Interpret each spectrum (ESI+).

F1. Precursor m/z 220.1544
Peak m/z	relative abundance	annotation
220.1544	1000	C10H22NO4+ precursor
83.0497	246	C5H7O+
60.0814	244	C3H10N+
64.0164	145
85.0290	140	C4H5O2+
197.9919	128
55.0550	126	C4H7+
99.0443	107	C5H7O2+
101.0602	99	C5H9O2+
179.9811	83
84.9602	83
100.0246	67
188.1286	53	C9H18NO3+ (CH4O lost)
214.9034	45
59.0498	41	C3H7O+
73.0654	39	C4H9O+
102.0917	39	C5H12NO+
202.1240	38
118.0354	37
57.0706	35	C4H9+
111.0447	35	C6H7O2+
71.0498	34	C4H7O+
80.9484	31
115.0756	30	C6H11O2+
60.0449	30	C2H6NO+
128.0707	28
82.0146	27
100.0761	25	C5H10NO+
Result: Composition C10H22NO4+; not identified further. Estimated probability 0.94. RT 0.8 min.
Structure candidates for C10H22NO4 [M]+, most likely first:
  COC1OC(C)C(O)C([N+](C)(C)C)C1O, p=0.28
  COC1OC(C)C(O)C(O)C1[N+](C)(C)C (in silico), p=0.04
  none of these, p=0.68

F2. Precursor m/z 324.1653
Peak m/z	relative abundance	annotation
130.0864	1000	C6H12NO2+
292.1403	652	C12H22NO7+ (CH4O lost)
74.0607	367	C3H8NO+
87.0446	322	C4H7O2+
98.0603	290	C5H8NO+
74.0970	251	C4H12N+
146.0811	250	C6H12NO3+
238.9714	228
274.1287	206	C12H20NO6+ (CH6O2 lost)
116.0704	169	C5H10NO2+
88.0762	167	C4H10NO+
306.1022	153
306.1568	146
85.0290	142	C4H5O2+
307.1302	139
215.9556	136
112.0762	132	C6H10NO+
72.0452	125	C3H6NO+
95.0498	123	C6H7O+
109.0655	123	C7H9O+
99.0446	122	C5H7O2+
81.0341	120	C5H5O+
71.0497	117	C4H7O+
70.0657	115	C4H8N+
111.0438	112	C6H7O2+
136.0753	112	C8H10NO+
128.0703	110	C6H10NO2+
73.0655	105	C4H9O+
Result: Composition C13H26NO8+; not identified further. Estimated probability 1.00. RT 0.8 min.

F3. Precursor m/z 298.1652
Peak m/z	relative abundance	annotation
298.1644	1000	C15H24NO5+ precursor
74.0971	117	C4H12N+
280.1560	75	C15H22NO4+ (H2O lost)
238.1450	40	C13H20NO3+ (C2H4O2 lost)
280.1234	36
190.0863	34
192.1017	31	C11H14NO2+
252.1599	30	C14H22NO3+ (CH2O2 lost)
234.1135	30	C13H16NO3+ (C2H8O2 lost)
252.1242	30	C13H18NO4+ (C2H6O lost)
162.0918	29	C10H12NO+
86.0607	28	C4H8NO+
218.0804	27
220.1305	27
111.0446	27	C6H7O2+
173.0949	25
252.0842	23
122.0596	22	C7H8NO+
280.1938	22
208.0962	22
108.0816	21	C7H10N+
62.0297	21
82.0656	21	C5H8N+
94.0657	21	C6H8N+
Result: Composition C15H24NO5+; not identified further. Estimated probability 0.95. RT 1.0 min.
Structure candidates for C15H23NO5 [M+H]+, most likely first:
  CC1CCC2C(C)C(=O)N(O)C3OC4(C)CCC1C23OO4, p=0.17
  none of these, p=0.83

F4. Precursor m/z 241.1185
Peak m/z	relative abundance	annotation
241.1190	1000	C11H17N2O4+ precursor
223.1086	182	C11H15N2O3+ (H2O lost)
181.0977	165	C9H13N2O2+ (C2H4O2 lost)
195.1138	148	C10H15N2O2+ (CH2O2 lost)
223.1465	135
113.1078	104	C6H13N2+
199.1080	103	C9H15N2O3+ (C2H2O lost)
182.1047	100	C9H14N2O2+•
114.0919	66	C6H12NO+
167.0825	59	C8H11N2O2+ (C3H6O2 lost)
209.1281	58
152.0704	57	C8H10NO2+ (C3H7NO2 lost)
157.0977	56	C7H13N2O2+ (C4H4O2 lost)
88.9458	52
81.0707	51	C6H9+
223.0726	51
138.0918	51	C8H12NO+
224.1055	50
83.0497	50	C5H7O+
166.1222	48	C10H16NO+ (CHNO3 lost)
96.0813	46	C6H10N+
154.0856	46
88.8834	44
97.0651	43	C6H9O+
135.8985	42
Result: Composition C11H17N2O4+; not identified further. Estimated probability 0.92. RT 1.0 min.

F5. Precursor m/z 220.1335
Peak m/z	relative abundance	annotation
220.1326	1000	C13H18NO2+ precursor
113.0599	69	C6H9O2+
118.0863	56	C5H12NO2+
74.0607	50	C3H8NO+
84.0450	42	C4H6NO+
128.0709	42	C6H10NO2+ (C7H8 lost)
111.0448	41	C6H7O2+
110.0599	30	C6H8NO+
202.1225	30	C13H16NO+ (H2O lost)
126.0550	30	C6H8NO2+ (C7H10 lost)
174.1277	27	C12H16N+ (CH2O2 lost)
83.0493	27	C5H7O+
60.0449	25	C2H6NO+
84.9602	25
64.0164	20
176.1064	18
188.0916	18
170.0813	17
174.0911	16	C11H12NO+ (C2H6O lost)
203.1168	14
126.0914	14	C7H12NO+ (C6H6O lost)
69.0703	12	C5H9+
86.0603	10	C4H8NO+
197.0403	10
112.0753	10	C6H10NO+
88.0754	10	C4H10NO+
205.1110	10	C12H15NO2+•
55.0319	9
Result: Ion formula probably C13H18NO2+. Estimated probability 0.82. RT 1.0 min.

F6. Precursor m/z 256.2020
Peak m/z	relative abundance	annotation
112.1125	1000	C7H14N+
58.0658	118	C3H8N+
256.2023	90	C13H26N3O2+ precursor
100.1126	87	C6H14N+
128.0708	60	C6H10NO2+
98.0968	54	C6H12N+
239.1756	53	C13H23N2O2+ (NH3 lost)
100.0764	48	C5H10NO+
Result: Composition C13H26N3O2+; not identified further. Estimated probability 0.95. RT 1.2 min.

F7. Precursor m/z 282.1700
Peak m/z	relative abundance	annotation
282.1703	1000	C15H24NO4+ precursor
236.1290	66	C13H18NO3+ (C2H6O lost)
74.0970	62	C4H12N+
178.0867	43	C10H12NO2+
194.1181	36	C11H16NO2+ (C4H8O2 lost)
264.1597	36	C15H22NO3+ (H2O lost)
222.1492	34	C13H20NO2+ (C2H4O2 lost)
264.0883	34
151.0758	33	C9H11O2+
74.0244	30	C2H4NO2+
264.1261	29
236.0923	28
149.0965	25	C10H13O+
218.0817	24
224.0916	22	C11H14NO4+ (C4H10 lost)
240.1249	21
224.2711	21
236.1645	19	C14H22NO2+ (CH2O2 lost)
152.0708	18	C8H10NO2+
105.0707	16	C8H9+
208.0970	16	C11H14NO3+ (C4H10O lost)
110.0605	16	C6H8NO+
250.1192	15
160.0752	15
246.0768	14
126.0554	14	C6H8NO2+
192.1018	14	C11H14NO2+ (C4H10O2 lost)
124.0761	13	C7H10NO+
Result: Ion C15H24NO4+, likely [M+H]+ of C15H23NO4; structure open. Estimated probability 0.78. RT 1.5 min.

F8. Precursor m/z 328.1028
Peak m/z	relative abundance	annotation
74.0970	1000	C4H12N+
310.0932	214	C14H16NO7+ (H2O lost)
202.0863	201	C12H12NO2+
282.0966	197
264.0872	194	C13H14NO5+ (CH2O2 + H2O lost)
220.0969	191	C12H14NO3+
292.0825	166	C14H14NO6+ (2 H2O lost)
175.0754	141	C11H11O2+
246.0773	137	C13H12NO4+ (CH6O4 lost)
163.0753	114	C10H11O2+
218.0816	112	C12H12NO3+
174.0906	108
292.1194	105
192.1017	103	C11H14NO2+
268.0819	100	C12H14NO6+ (C2H4O2 lost)
152.0710	94	C8H10NO2+
110.0608	88	C6H8NO+
220.2811	84
238.1066	83
208.0974	82	C11H14NO3+
147.0810	81	C10H11O+
105.0704	76	C8H9+
206.0818	76	C11H12NO3+
164.0709	74	C9H10NO2+
88.0399	74	C3H6NO2+
83.0499	72	C5H7O+
310.1674	72
248.0903	70
Result: Ion C14H18NO8+, likely [M+H]+ of C14H17NO8; structure open. Estimated probability 0.92. RT 1.5 min.

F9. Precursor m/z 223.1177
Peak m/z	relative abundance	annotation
99.0445	1000	C5H7O2+
73.0290	94	C3H5O2+
55.0186	62	C3H3O+
89.0601	49	C4H9O2+
Result: Ion C9H19O6+, likely [M+H]+ of C9H18O6; structure open. Estimated probability 0.97. RT 1.8 min.
Structure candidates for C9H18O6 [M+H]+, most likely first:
  O=C(CCOCCOCCO)OCCO (in silico), p=0.07
  O=C(CCO)OCCOCCOCCO (in silico), p=0.07
  2-[1,1-bis(2-hydroxyethoxy)prop-1-en-2-yloxy]ethanol, CC(OCCO)=C(OCCO)OCCO, p=0.05
  none of these, p=0.81

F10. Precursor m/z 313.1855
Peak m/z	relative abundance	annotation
89.0602	1000	C4H9O2+
101.0601	748	C5H9O2+
57.0342	596	C3H5O+
133.0859	270	C6H13O3+
145.0863	203	C7H13O3+
295.1286	176
267.0972	149
74.0971	130
59.0498	107	C3H7O+
253.1180	99
87.0445	97	C4H7O2+
295.0905	97
267.1335	96
175.0753	91
203.0701	90
249.0751	88
189.0906	79
133.0651	78	C9H9O+
122.0238	76
147.0805	76	C10H11O+
151.0966	75	C6H15O4+
111.0442	74	C6H7O2+
296.1135	72
152.0706	70
163.0747	70
105.0699	68	C8H9+
163.0975	65	C7H15O4+
189.0543	65
Result: Ion C13H29O8+, likely [M+H]+ of C13H28O8; structure open. Estimated probability 0.92. RT 1.9 min.
Structure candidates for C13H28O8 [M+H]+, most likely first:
  OCCOCCOCCOCC(O)COCCOCCO (in silico), p=0.13
  OCCOCCOCCOCC(CO)OCCOCCO, p=0.08
  OCCOCCOCC(COCCO)OCCOCCO, p=0.04
  pentaerythritol ethoxylate (3/4 EO/OH), OCCOCC(COCCO)(COCCO)COCCO, p=0.03
  none of these, p=0.72

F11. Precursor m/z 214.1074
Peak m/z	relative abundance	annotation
86.0606	1000	C4H8NO+
150.0916	214	C9H12NO+ (CH2O2 + H2O lost)
186.1127	125	C9H16NO3+ (CO lost)
141.0003	112
178.0865	111	C10H12NO2+ (2 H2O lost)
196.0608	60
128.0709	56	C6H10NO2+ (C4H6O2 lost)
111.0446	54	C6H7O2+
168.1016	54	C9H14NO2+ (CH2O2 lost)
100.0762	51	C5H10NO+
158.0273	44
83.0497	40	C5H7O+
Result: Composition C10H16NO4+; not identified further. Estimated probability 1.00. RT 1.9 min.

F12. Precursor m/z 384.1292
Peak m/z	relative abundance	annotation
74.0970	1000	C4H12N+
312.1990	272
366.1203	137	C17H20NO8+ (H2O lost)
338.1239	104	C16H20NO7+ (CH2O2 lost)
320.1137	101	C16H18NO6+ (CH2O2 + H2O lost)
292.1202	75
274.1081	69	C15H16NO4+
306.0971	63	C15H16NO6+ (C2H6O3 lost)
112.1126	61	C7H14N+
278.1028	61	C14H16NO5+
110.0603	60	C6H8NO+
303.3329	60
58.0658	57	C3H8N+
276.1255	55
248.0922	55	C13H14NO4+
348.1095	54	C17H18NO7+ (2 H2O lost)
69.0340	53	C4H5O+
159.0798	52
176.1079	51	C11H14NO+
178.0845	49
164.0701	48	C9H10NO2+
109.0651	48	C7H9O+
233.0439	46
85.0289	44	C4H5O2+
239.1758	44
191.1076	42	C12H15O2+
175.0753	41	C11H11O2+
Result: Ion formula probably C17H22NO9+. Estimated probability 0.81. RT 2.0 min.

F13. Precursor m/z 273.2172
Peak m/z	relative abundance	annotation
114.1280	1000	C7H16N+
273.2175	924	C14H29N2O3+ precursor
111.0444	128	C6H7O2+
131.1544	99	C7H19N2+
100.1125	89	C6H14N+
55.0550	43	C4H7+
Result: Ion C14H29N2O3+, likely [M+H]+ of C14H28N2O3; structure open. Estimated probability 0.98. RT 2.1 min.
Structure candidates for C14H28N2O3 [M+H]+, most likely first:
  CNCCCCCCNC(=O)CCCCCC(=O)O (in silico), p=0.14
  none of these, p=0.86

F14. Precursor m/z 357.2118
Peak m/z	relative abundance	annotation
89.0602	1000	C4H9O2+
101.0601	323	C5H9O2+
133.0860	304	C6H13O3+
57.0342	239	C3H5O+
145.0861	138	C7H13O3+
74.0969	68
87.0446	58	C4H7O2+
59.0498	50	C3H7O+
151.0968	40	C6H15O4+
Result: Ion C15H33O9+, likely [M+H]+ of C15H32O9; structure open. Estimated probability 0.98. RT 2.3 min.
Structure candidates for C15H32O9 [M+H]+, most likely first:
  1,3-bis[2-[2-(2-hydroxyethoxy)ethoxy]ethoxy]propan-2-ol, OCCOCCOCCOCC(O)COCCOCCOCCO, p=0.16
  none of these, p=0.84

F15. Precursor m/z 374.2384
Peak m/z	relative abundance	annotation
89.0602	1000	C4H9O2+
133.0861	471	C6H13O3+
74.0970	365
101.0602	318	C5H9O2+
145.0862	198	C7H13O3+
57.0342	195	C3H5O+
240.1233	137
374.2357	132	C15H36NO9+ precursor
87.0448	83	C4H7O2+
195.1228	64	C8H19O5+
151.0967	60	C6H15O4+
321.0964	60
177.1126	58	C8H17O4+
293.1031	52
357.2119	48	C15H33O9+ (NH3 lost)
339.1076	46
107.0706	41	C4H11O3+
221.1633	41
275.0909	40
Result: Composition C15H36NO9+; not identified further. Likely class: Glycerolipids. Estimated probability 1.00. RT 2.3 min.

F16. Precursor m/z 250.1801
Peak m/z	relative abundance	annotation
91.0547	1000	C7H7+
250.1804	816	C15H24NO2+ precursor
158.1176	352	C8H16NO2+ (C7H8 lost)
58.0658	101	C3H8N+
Result: Ion C15H24NO2+, likely [M]+ of C15H24NO2; structure open. Estimated probability 0.91. RT 2.3 min.
Structure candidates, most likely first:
  C[N+](C)(CCCCCC(=O)O)Cc1ccccc1 as [M]+ (in silico), p=0.21
  8-(benzylamino)octanoic acid, O=C(O)CCCCCCCNCc1ccccc1 as [M+H]+, p=0.03
  none of these, p=0.76

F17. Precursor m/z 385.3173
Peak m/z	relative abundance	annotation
385.3171	1000	C20H41N4O3+ precursor
100.1125	956	C6H14N+
142.1227	423	C8H16NO+
209.1649	195	C12H21N2O+
227.1756	106	C12H23N2O2+
74.0971	100	C4H12N+
269.1856	100
210.1488	97	C12H20NO2+
72.0450	75	C3H6NO+
83.0861	74	C6H11+
367.3063	73
159.1491	69	C8H19N2O+
228.1594	50	C12H22NO3+
55.0550	39	C4H7+
Result: Ion C20H41N4O3+, likely [M+H]+ of C20H40N4O3; structure open. Likely class: Carboxylic acids and derivatives. Estimated probability 0.97. RT 2.4 min.
Structure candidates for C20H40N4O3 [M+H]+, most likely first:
  CC(=O)NCCCCCCNC(=O)CCCCC(=O)NCCCCCCN (in silico), p=0.19
  none of these, p=0.81

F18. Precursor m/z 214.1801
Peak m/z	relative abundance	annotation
214.1801	1000	C12H24NO2+ precursor
69.0705	433	C5H9+
114.0916	294	C6H12NO+
129.0911	250	C7H13O2+ (C5H11N lost)
146.1175	218	C7H16NO2+ (C5H8 lost)
97.0652	124	C6H9O+
141.0007	51
96.0814	40	C6H10N+
86.0968	35
196.1332	35
168.1384	33
79.0547	31	C6H7+
100.0760	29
128.0707	29
158.0269	28
87.0807	26
111.0442	21
95.0496	19
Result: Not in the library, but it fragments like a known compound (O=C(O)CCCCCNC1CCCC1) offset by +14.0157 = +CH2. So [M+H]+ of C12H23NO2. The link is tentative. RT 2.6 min.

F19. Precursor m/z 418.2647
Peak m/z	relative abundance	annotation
89.0602	1000	C4H9O2+
133.0861	462	C6H13O3+
74.0970	402
101.0602	399	C5H9O2+
57.0341	241	C3H5O+
145.0859	227	C7H13O3+
177.1120	68	C8H17O4+
87.0444	65	C4H7O2+
195.1227	48	C8H19O5+
Result: Composition C17H40NO10+; not identified further. Estimated probability 1.00. RT 2.6 min.

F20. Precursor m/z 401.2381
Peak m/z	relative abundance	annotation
89.0602	1000	C4H9O2+
133.0862	413	C6H13O3+
101.0602	251	C5H9O2+
57.0342	182	C3H5O+
74.0970	144
145.0862	140	C7H13O3+
87.0445	57	C4H7O2+
59.0498	46	C3H7O+
Result: Ion C17H37O10+, likely [M+H]+ of C17H36O10; structure open. Estimated probability 0.97. RT 2.6 min.
Structure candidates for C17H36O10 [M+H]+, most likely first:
  OCCOCCOCCOCCOCC(O)COCCOCCOCCO (in silico), p=0.08
  OCCOCCOCCOCCOCC(CO)OCCOCCOCCO (in silico), p=0.03
  none of these, p=0.89

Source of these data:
Source given for the study: environmental samples
Mass spectrometer: Q Exactive HF
Preparation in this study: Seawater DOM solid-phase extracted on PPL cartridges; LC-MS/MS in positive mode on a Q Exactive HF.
Material: seawater dissolved organic matter
Method: LC-MS/MS positive mode, Q Exactive HF
Setting: incubation experiment E3
Extract: PPL solid-phase extraction
Title: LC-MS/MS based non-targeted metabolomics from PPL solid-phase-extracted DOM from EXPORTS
